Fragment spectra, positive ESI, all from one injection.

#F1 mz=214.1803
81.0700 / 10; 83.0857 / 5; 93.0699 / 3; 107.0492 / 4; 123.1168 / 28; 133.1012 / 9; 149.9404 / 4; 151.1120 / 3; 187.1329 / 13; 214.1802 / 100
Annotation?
Composition C12H24NO2+; not identified further. Retention 3.2 min.
Peak assignments: 214.1802 precursor; 151.1120 C10H15O+ (loss of C2H9NO); 133.1012 C10H13+ (loss of C2H11NO2); 123.1168 C9H15+ (loss of C3H9NO2); 107.0492 C7H7O+; 93.0699 C7H9+; 83.0857 C6H11+; 81.0700 C6H9+

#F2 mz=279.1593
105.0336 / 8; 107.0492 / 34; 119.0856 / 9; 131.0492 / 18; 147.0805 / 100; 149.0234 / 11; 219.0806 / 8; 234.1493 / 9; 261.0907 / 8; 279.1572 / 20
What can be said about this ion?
Composition C16H23O4+; not identified further. Retention 3.2 min.
Peak assignments: 279.1572 precursor; 149.0234 C8H5O3+; 147.0805 C10H11O+; 131.0492 C9H7O+; 119.0856 C9H11+; 107.0492 C7H7O+; 105.0336 C7H5O+

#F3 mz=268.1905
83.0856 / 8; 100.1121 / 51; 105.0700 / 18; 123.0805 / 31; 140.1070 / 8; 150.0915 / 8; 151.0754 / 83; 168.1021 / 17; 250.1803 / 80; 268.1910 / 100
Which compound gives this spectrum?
Composition C15H26NO3+; not identified further. Retention 3.4 min.
Peak assignments: 268.1910 precursor; 250.1803 C15H24NO2+ (loss of H2O); 168.1021 C9H14NO2+; 151.0754 C9H11O2+; 150.0915 C9H12NO+; 140.1070 C8H14NO+; 105.0700 C8H9+; 100.1121 C6H14N+; 83.0856 C6H11+

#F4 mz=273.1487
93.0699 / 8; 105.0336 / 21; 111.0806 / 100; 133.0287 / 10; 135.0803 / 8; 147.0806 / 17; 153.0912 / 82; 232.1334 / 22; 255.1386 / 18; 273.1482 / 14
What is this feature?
Composition C17H21O3+; not identified further. Retention 3.5 min.
Peak assignments: 273.1482 precursor; 255.1386 C17H19O2+ (loss of H2O); 153.0912 C9H13O2+; 147.0806 C10H11O+; 135.0803 C9H11O+; 133.0287 C8H5O2+; 111.0806 C7H11O+; 105.0336 C7H5O+; 93.0699 C7H9+

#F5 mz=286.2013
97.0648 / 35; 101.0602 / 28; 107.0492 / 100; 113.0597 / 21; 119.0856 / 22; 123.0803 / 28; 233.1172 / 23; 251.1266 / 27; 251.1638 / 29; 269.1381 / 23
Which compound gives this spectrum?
Composition C15H28NO4+; not identified further. Retention 3.1 min.
Peak assignments: 251.1638 C15H23O3+ (loss of H2O + NH3); 119.0856 C9H11+; 113.0597 C6H9O2+; 107.0492 C7H7O+; 101.0602 C5H9O2+; 97.0648 C6H9O+

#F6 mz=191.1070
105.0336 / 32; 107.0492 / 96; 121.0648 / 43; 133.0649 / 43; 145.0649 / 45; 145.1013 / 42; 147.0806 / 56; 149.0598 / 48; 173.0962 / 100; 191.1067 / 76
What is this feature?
Composition C12H15O2+; not identified further. Retention 3.4 min.
Peak assignments: 191.1067 precursor; 173.0962 C12H13O+ (loss of H2O); 149.0598 C9H9O2+ (loss of C3H6); 147.0806 C10H11O+ (loss of C2H4O); 145.1013 C11H13+ (loss of CH2O2); 145.0649 C10H9O+ (loss of C2H6O); 133.0649 C9H9O+ (loss of C3H6O); 121.0648 C8H9O+ (loss of C4H6O); 107.0492 C7H7O+ (loss of C5H8O); 105.0336 C7H5O+ (loss of C5H10O)

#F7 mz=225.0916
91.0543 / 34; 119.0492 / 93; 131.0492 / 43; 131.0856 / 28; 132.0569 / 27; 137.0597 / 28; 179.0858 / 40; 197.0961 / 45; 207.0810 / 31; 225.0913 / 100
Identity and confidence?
Composition C15H13O2+; not identified further. Possibly formed in the source. Retention 3.4 min.
Peak assignments: 225.0913 precursor; 207.0810 C15H11O+ (loss of H2O); 197.0961 C14H13O+ (loss of CO); 179.0858 C14H11+ (loss of CH2O2); 137.0597 C8H9O2+ (loss of C7H4); 132.0569 C9H8O+•; 131.0492 C9H7O+ (loss of C6H6O); 119.0492 C8H7O+; 91.0543 C7H7+

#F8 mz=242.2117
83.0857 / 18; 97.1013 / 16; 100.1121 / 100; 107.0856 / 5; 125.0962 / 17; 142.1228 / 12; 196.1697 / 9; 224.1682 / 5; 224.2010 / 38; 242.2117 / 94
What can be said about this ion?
C14H28NO2+; most likely C14H27NO2 as [M+H]+. No structure assigned. Retention 3.5 min.
Chance of each structure for C14H27NO2 [M+H]+: O=C(CCCCCCCO)NC1CCCCC1 (in silico) 0.15; not listed 0.85
Peak assignments: 242.2117 precursor; 224.2010 C14H26NO+ (loss of H2O); 196.1697 C12H22NO+ (loss of C2H6O); 142.1228 C8H16NO+; 125.0962 C8H13O+; 107.0856 C8H11+; 100.1121 C6H14N+; 97.1013 C7H13+; 83.0857 C6H11+

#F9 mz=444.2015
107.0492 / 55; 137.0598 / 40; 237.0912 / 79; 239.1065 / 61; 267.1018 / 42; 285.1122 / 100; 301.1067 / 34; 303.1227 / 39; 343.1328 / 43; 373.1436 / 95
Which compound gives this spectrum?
C24H30NO7+; most likely C24H26O7 as [M+NH4]+. No structure assigned. Class: Benzene and substituted derivatives. Retention 3.2 min.
Peak assignments: 373.1436 C24H21O4+ (loss of H9NO3); 343.1328 C23H19O3+; 303.1227 C17H19O5+; 301.1067 C17H17O5+; 285.1122 C17H17O4+; 267.1018 C17H15O3+; 239.1065 C16H15O2+; 237.0912 C16H13O2+; 137.0598 C8H9O2+; 107.0492 C7H7O+

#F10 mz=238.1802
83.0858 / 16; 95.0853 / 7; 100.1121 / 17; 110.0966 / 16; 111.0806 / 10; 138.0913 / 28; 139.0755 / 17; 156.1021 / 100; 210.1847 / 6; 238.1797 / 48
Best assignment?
Composition C14H24NO2+; not identified further. Retention 3.4 min.
Peak assignments: 238.1797 precursor; 210.1847 C13H24NO+ (loss of CO); 156.1021 C8H14NO2+ (loss of C6H10); 139.0755 C8H11O2+ (loss of C6H13N); 138.0913 C8H12NO+; 111.0806 C7H11O+; 110.0966 C7H12N+; 100.1121 C6H14N+; 95.0853 C7H11+; 83.0858 C6H11+

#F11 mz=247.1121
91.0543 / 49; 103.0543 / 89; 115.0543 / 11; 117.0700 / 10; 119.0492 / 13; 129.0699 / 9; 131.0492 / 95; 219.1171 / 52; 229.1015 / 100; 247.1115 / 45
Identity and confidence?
Composition C18H15O+; not identified further. Retention 3.4 min.
Peak assignments: 247.1115 precursor; 229.1015 C18H13+ (loss of H2O); 219.1171 C17H15+ (loss of CO); 131.0492 C9H7O+; 129.0699 C10H9+; 119.0492 C8H7O+; 117.0700 C9H9+; 115.0543 C9H7+; 103.0543 C8H7+; 91.0543 C7H7+

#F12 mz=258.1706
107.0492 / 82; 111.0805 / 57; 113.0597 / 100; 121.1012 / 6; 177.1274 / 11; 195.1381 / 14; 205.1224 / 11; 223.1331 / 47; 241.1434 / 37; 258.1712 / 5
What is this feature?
Ion formula probably C13H24NO4+. Retention 3.2 min.
Peak assignments: 258.1712 precursor; 241.1434 C13H21O4+ (loss of NH3); 223.1331 C13H19O3+ (loss of H2O + NH3); 205.1224 C13H17O2+ (loss of 2 H2O + NH3); 195.1381 C12H19O2+ (loss of CH5NO2); 177.1274 C12H17O+ (loss of CH7NO3); 121.1012 C9H13+; 113.0597 C6H9O2+; 111.0805 C7H11O+; 107.0492 C7H7O+

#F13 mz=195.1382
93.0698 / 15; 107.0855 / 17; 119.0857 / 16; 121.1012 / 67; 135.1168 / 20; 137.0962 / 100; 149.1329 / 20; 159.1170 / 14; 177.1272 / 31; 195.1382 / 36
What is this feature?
Composition C12H19O2+; not identified further. Retention 3.3 min.
Peak assignments: 195.1382 precursor; 177.1272 C12H17O+ (loss of H2O); 159.1170 C12H15+ (loss of 2 H2O); 149.1329 C11H17+ (loss of CH2O2); 137.0962 C9H13O+ (loss of C3H6O); 135.1168 C10H15+ (loss of C2H4O2); 121.1012 C9H13+ (loss of C3H6O2); 119.0857 C9H11+ (loss of C3H8O2); 107.0855 C8H11+ (loss of C4H8O2); 93.0698 C7H9+

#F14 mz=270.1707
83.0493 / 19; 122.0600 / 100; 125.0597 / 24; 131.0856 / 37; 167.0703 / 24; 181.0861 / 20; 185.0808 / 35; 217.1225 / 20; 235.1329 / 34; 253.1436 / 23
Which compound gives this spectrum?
Composition C14H24NO4+; not identified further. Retention 3.3 min.
Peak assignments: 253.1436 C14H21O4+ (loss of NH3); 235.1329 C14H19O3+ (loss of H2O + NH3); 217.1225 C14H17O2+ (loss of 2 H2O + NH3); 185.0808 C9H13O4+ (loss of C5H11N); 181.0861 C10H13O3+ (loss of C4H11NO); 167.0703 C9H11O3+; 131.0856 C10H11+; 125.0597 C7H9O2+; 83.0493 C5H7O+

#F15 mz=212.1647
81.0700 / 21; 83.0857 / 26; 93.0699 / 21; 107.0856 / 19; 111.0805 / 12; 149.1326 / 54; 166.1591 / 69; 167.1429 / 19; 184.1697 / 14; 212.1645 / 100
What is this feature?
Composition C12H22NO2+; not identified further. Retention 3.4 min.
Peak assignments: 212.1645 precursor; 184.1697 C11H22NO+ (loss of CO); 167.1429 C11H19O+ (loss of CH3NO); 166.1591 C11H20N+ (loss of CH2O2); 149.1326 C11H17+ (loss of CH5NO2); 111.0805 C7H11O+; 107.0856 C8H11+; 93.0699 C7H9+; 83.0857 C6H11+; 81.0700 C6H9+

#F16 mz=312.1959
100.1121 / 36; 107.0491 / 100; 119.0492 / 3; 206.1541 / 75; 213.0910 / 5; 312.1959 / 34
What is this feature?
C20H26NO2+; most likely C20H25NO2 as [M+H]+. No structure assigned. Retention 3.1 min.
Peak assignments: 312.1959 precursor; 213.0910 C14H13O2+ (loss of C6H13N); 206.1541 C13H20NO+; 107.0491 C7H7O+; 100.1121 C6H14N+

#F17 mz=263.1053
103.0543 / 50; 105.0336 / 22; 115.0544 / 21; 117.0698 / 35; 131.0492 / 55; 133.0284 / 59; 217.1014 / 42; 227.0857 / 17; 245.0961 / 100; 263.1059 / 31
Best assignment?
Composition C18H15O2+; not identified further. Retention 3.4 min.
Peak assignments: 263.1059 precursor; 245.0961 C18H13O+ (loss of H2O); 227.0857 C18H11+ (loss of 2 H2O); 217.1014 C17H13+ (loss of CH2O2); 133.0284 C8H5O2+; 131.0492 C9H7O+; 117.0698 C9H9+; 115.0544 C9H7+; 105.0336 C7H5O+; 103.0543 C8H7+

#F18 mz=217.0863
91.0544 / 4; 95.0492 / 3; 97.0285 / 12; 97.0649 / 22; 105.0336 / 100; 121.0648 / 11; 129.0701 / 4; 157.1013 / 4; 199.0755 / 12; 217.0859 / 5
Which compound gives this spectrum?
Composition C13H13O3+; not identified further. Retention 3.4 min.
Peak assignments: 217.0859 precursor; 199.0755 C13H11O2+ (loss of H2O); 129.0701 C10H9+ (loss of C3H4O3); 121.0648 C8H9O+ (loss of C5H4O2); 105.0336 C7H5O+; 97.0649 C6H9O+; 97.0285 C5H5O2+

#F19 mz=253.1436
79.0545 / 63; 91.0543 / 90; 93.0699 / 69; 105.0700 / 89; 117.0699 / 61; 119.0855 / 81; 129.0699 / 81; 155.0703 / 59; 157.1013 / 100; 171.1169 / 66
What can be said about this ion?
Composition C14H21O4+; not identified further. Retention 3.2 min.
Peak assignments: 171.1169 C13H15+ (loss of CH6O4); 157.1013 C12H13+ (loss of C2H8O4); 155.0703 C8H11O3+ (loss of C6H10O); 129.0699 C10H9+; 119.0855 C9H11+; 117.0699 C9H9+; 105.0700 C8H9+; 93.0699 C7H9+; 91.0543 C7H7+; 79.0545 C6H7+

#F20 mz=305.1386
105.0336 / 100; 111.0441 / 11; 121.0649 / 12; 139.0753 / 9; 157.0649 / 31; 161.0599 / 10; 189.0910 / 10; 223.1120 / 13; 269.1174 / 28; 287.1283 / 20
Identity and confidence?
Composition C17H21O5+; not identified further. Retention 3.2 min.
Peak assignments: 287.1283 C17H19O4+ (loss of H2O); 269.1174 C17H17O3+ (loss of 2 H2O); 223.1120 C16H15O+ (loss of CH6O4); 189.0910 C12H13O2+; 161.0599 C10H9O2+; 157.0649 C11H9O+; 139.0753 C8H11O2+; 121.0649 C8H9O+; 111.0441 C6H7O2+; 105.0336 C7H5O+

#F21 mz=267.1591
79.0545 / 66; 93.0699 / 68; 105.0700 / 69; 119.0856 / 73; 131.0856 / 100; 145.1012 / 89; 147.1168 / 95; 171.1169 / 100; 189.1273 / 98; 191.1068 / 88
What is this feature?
Ion formula probably C15H23O4+. Retention 3.3 min.
Peak assignments: 191.1068 C12H15O2+ (loss of C3H8O2); 189.1273 C13H17O+ (loss of C2H6O3); 171.1169 C13H15+ (loss of C2H8O4); 147.1168 C11H15+; 145.1012 C11H13+; 131.0856 C10H11+; 119.0856 C9H11+; 105.0700 C8H9+; 93.0699 C7H9+; 79.0545 C6H7+

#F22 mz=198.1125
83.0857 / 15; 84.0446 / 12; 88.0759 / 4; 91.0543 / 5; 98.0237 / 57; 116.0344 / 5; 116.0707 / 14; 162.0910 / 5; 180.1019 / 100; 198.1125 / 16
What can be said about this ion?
C10H16NO3+; most likely C10H15NO3 as [M+H]+. No structure assigned. Retention 3.3 min.
Chance of each structure for C10H15NO3 [M+H]+: 4-(cyclohexylamino)-4-oxobut-2-enoic acid, O=C(O)C=CC(=O)NC1CCCCC1 0.17; not listed 0.83
Peak assignments: 198.1125 precursor; 180.1019 C10H14NO2+ (loss of H2O); 162.0910 C10H12NO+ (loss of 2 H2O); 116.0707 C5H10NO2+ (loss of C5H6O); 116.0344 C4H6NO3+ (loss of C6H10); 98.0237 C4H4NO2+; 91.0543 C7H7+; 88.0759 C4H10NO+; 84.0446 C4H6NO+; 83.0857 C6H11+

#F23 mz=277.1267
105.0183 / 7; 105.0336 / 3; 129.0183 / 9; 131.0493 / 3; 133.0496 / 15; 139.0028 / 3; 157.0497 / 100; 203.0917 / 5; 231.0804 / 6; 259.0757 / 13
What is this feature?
Level 2: Triethyl citrate | C12H20O7 | [M+H]+ | CCOC(=O)CC(O)(CC(=O)OCC)C(=O)OCC. Retention 3.4 min.
Peak assignments: 203.0917 C9H15O5+ (loss of C3H6O2); 157.0497 C7H9O4+; 133.0496 C5H9O4+; 129.0183 C5H5O4+; 105.0183 C3H5O4+

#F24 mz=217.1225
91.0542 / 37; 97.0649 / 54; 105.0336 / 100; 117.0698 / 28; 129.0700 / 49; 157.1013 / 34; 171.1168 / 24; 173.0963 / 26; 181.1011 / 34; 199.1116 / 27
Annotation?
Composition C14H17O2+; not identified further. Retention 3.5 min.
Peak assignments: 199.1116 C14H15O+ (loss of H2O); 181.1011 C14H13+ (loss of 2 H2O); 173.0963 C12H13O+ (loss of C2H4O); 171.1168 C13H15+ (loss of CH2O2); 157.1013 C12H13+ (loss of C2H4O2); 129.0700 C10H9+ (loss of C4H8O2); 117.0698 C9H9+; 105.0336 C7H5O+; 97.0649 C6H9O+; 91.0542 C7H7+

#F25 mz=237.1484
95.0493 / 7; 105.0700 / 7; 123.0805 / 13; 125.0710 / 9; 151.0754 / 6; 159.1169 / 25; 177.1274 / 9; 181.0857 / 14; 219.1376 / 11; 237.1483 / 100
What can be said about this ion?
Composition C14H21O3+; not identified further. Retention 3.3 min.
Peak assignments: 237.1483 precursor; 219.1376 C14H19O2+ (loss of H2O); 181.0857 C10H13O3+ (loss of C4H8); 177.1274 C12H17O+ (loss of C2H4O2); 159.1169 C12H15+ (loss of C2H6O3); 151.0754 C9H11O2+ (loss of C5H10O); 105.0700 C8H9+; 95.0493 C6H7O+

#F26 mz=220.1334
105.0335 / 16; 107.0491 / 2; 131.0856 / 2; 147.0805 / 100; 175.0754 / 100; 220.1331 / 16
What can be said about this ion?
Ion formula probably C13H18NO2+. Retention 3.2 min.
Peak assignments: 220.1331 precursor; 175.0754 C11H11O2+ (loss of C2H7N); 147.0805 C10H11O+ (loss of C3H7NO); 105.0335 C7H5O+

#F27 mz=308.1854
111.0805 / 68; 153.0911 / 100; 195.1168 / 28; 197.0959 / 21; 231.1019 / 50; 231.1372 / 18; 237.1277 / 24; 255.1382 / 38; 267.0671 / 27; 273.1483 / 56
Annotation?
C17H26NO4+; most likely C17H22O4 as [M+NH4]+. No structure assigned. Retention 3.4 min.
Peak assignments: 273.1483 C17H21O3+ (loss of H2O + NH3); 255.1382 C17H19O2+ (loss of 2 H2O + NH3); 237.1277 C17H17O+ (loss of H9NO3); 231.1372 C15H19O2+ (loss of C2H7NO2); 231.1019 C14H15O3+ (loss of C3H11NO); 197.0959 C14H13O+; 195.1168 C15H15+; 153.0911 C9H13O2+; 111.0805 C7H11O+

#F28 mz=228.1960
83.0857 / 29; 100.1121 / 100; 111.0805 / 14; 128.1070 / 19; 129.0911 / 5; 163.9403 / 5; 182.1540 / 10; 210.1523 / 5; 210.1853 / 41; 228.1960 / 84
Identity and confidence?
C13H26NO2+; most likely C13H25NO2 as [M+H]+. No structure assigned. Retention 3.1 min.
Peak assignments: 228.1960 precursor; 210.1853 C13H24NO+ (loss of H2O); 182.1540 C11H20NO+ (loss of C2H6O); 129.0911 C7H13O2+ (loss of C6H13N); 128.1070 C7H14NO+; 111.0805 C7H11O+; 100.1121 C6H14N+; 83.0857 C6H11+

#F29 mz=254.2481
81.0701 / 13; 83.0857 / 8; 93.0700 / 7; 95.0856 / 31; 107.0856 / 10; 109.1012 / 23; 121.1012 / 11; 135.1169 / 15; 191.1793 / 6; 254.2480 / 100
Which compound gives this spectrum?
Composition C16H32NO+; not identified further. Retention 3.4 min.
Chance of each structure for C16H28O [M+NH4]+: 3-methoxy-3,7,11-trimethyldodeca-1,6,10-triene, C=CC(C)(CCC=C(C)CCC=C(C)C)OC 0.19; 1-methoxy-3,7,11-trimethyldodeca-2,6,10-triene, COCC=C(C)CCC=C(C)CCC=C(C)C 0.05; not listed 0.76
Peak assignments: 254.2480 precursor; 191.1793 C14H23+ (loss of C2H9NO); 135.1169 C10H15+; 121.1012 C9H13+; 109.1012 C8H13+; 107.0856 C8H11+; 95.0856 C7H11+; 93.0700 C7H9+; 83.0857 C6H11+; 81.0701 C6H9+

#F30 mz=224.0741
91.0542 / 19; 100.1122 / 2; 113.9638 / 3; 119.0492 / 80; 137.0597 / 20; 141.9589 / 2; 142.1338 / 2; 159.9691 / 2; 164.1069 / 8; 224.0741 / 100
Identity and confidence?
Ion formula probably C11H14NO2S+. Retention 3.3 min.
Peak assignments: 224.0741 precursor; 164.1069 C10H14NO+ (loss of COS); 137.0597 C8H9O2+ (loss of C3H5NS); 119.0492 C8H7O+; 91.0542 C7H7+

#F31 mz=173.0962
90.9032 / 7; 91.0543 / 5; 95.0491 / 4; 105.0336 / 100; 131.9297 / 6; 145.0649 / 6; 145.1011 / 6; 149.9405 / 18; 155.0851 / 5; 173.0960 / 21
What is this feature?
Composition C12H13O+; not identified further. Retention 3.5 min.
Peak assignments: 173.0960 precursor; 155.0851 C12H11+ (loss of H2O); 145.1011 C11H13+ (loss of CO); 145.0649 C10H9O+ (loss of C2H4); 105.0336 C7H5O+ (loss of C5H8); 91.0543 C7H7+ (loss of C5H6O)

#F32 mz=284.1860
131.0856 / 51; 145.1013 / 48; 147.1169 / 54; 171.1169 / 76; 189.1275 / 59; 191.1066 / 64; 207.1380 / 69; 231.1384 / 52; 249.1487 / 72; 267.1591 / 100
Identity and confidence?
Composition C15H26NO4+; not identified further. Retention 3.3 min.
Peak assignments: 267.1591 C15H23O4+ (loss of NH3); 249.1487 C15H21O3+ (loss of H2O + NH3); 231.1384 C15H19O2+ (loss of 2 H2O + NH3); 207.1380 C13H19O2+ (loss of C2H7NO2); 191.1066 C12H15O2+ (loss of C3H11NO2); 189.1275 C13H17O+ (loss of C2H9NO3); 171.1169 C13H15+; 147.1169 C11H15+; 145.1013 C11H13+; 131.0856 C10H11+

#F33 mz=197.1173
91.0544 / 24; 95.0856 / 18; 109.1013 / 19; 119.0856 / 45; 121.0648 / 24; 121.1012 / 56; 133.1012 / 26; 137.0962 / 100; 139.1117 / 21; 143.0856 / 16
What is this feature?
Composition C11H17O3+; not identified further. Retention 3.2 min.
Peak assignments: 143.0856 C11H11+ (loss of 3 H2O); 139.1117 C9H15O+ (loss of C2H2O2); 137.0962 C9H13O+ (loss of C2H4O2); 133.1012 C10H13+ (loss of CH2O2 + H2O); 121.1012 C9H13+ (loss of C2H4O3); 121.0648 C8H9O+ (loss of C3H8O2); 119.0856 C9H11+ (loss of C2H6O3); 109.1013 C8H13+ (loss of C3H4O3); 95.0856 C7H11+; 91.0544 C7H7+

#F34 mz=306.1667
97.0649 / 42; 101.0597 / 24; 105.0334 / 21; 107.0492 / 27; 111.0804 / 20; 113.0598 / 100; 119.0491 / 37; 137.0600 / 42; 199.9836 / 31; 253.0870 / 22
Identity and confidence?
Composition C15H25NNaO4+; not identified further. This ion alone may not settle the call. Retention 3.3 min.
Peak assignments: 137.0600 C8H9O2+; 119.0491 C8H7O+; 113.0598 C6H9O2+; 111.0804 C7H11O+; 107.0492 C7H7O+; 105.0334 C7H5O+; 101.0597 C5H9O2+; 97.0649 C6H9O+

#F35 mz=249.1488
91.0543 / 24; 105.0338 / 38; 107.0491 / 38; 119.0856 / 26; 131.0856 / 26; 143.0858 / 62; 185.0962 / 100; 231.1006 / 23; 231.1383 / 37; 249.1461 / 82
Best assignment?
Not annotated. Retention 3.2 min.

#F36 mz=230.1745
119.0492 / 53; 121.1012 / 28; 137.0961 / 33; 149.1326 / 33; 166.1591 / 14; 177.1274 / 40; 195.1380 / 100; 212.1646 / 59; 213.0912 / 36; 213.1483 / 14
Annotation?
Composition C12H24NO3+; not identified further. Class: Lactones. Retention 3.3 min.
Peak assignments: 213.1483 C12H21O3+ (loss of NH3); 212.1646 C12H22NO2+ (loss of H2O); 195.1380 C12H19O2+ (loss of H2O + NH3); 177.1274 C12H17O+ (loss of 2 H2O + NH3); 166.1591 C11H20N+ (loss of CH2O2 + H2O); 149.1326 C11H17+ (loss of CH7NO3); 137.0961 C9H13O+ (loss of C3H11NO2); 121.1012 C9H13+; 119.0492 C8H7O+

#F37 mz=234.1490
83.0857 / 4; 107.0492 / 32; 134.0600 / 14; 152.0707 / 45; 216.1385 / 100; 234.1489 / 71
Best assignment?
Composition C14H20NO2+; not identified further. Retention 3.2 min.
Peak assignments: 234.1489 precursor; 216.1385 C14H18NO+ (loss of H2O); 152.0707 C8H10NO2+ (loss of C6H10); 134.0600 C8H8NO+; 107.0492 C7H7O+

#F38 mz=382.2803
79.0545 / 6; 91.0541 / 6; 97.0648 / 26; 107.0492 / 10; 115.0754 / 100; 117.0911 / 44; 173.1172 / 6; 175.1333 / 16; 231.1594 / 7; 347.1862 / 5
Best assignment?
C18H40NO7+; most likely C18H36O7 as [M+NH4]+. No structure assigned. Class: Organooxygen compounds. Retention 3.3 min.
Chance of each structure for C18H36O7 [M+NH4]+: CC(O)COC(C)COC(C)COC(C)COC(C)COCC1CO1 (in silico) 0.07; CC(O)COC(C)COCC(C)OCC(C)OCC1COC(C)(C)O1 0.04; CC(=O)COCC(C)OCC(C)OCC(C)OCC(C)OCC(C)O (in silico) 0.03; not listed 0.86
Peak assignments: 175.1333 C9H19O3+; 173.1172 C9H17O3+; 117.0911 C6H13O2+; 115.0754 C6H11O2+; 107.0492 C7H7O+; 97.0648 C6H9O+; 91.0541 C7H7+; 79.0545 C6H7+

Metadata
Species: Marinobacter
Acquired on: Q Exactive
Preparation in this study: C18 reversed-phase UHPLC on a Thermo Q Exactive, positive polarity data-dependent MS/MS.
This injection: treatment: iron 3 mM
Title: Bacterial inhibitory zone exp 20190118
Repository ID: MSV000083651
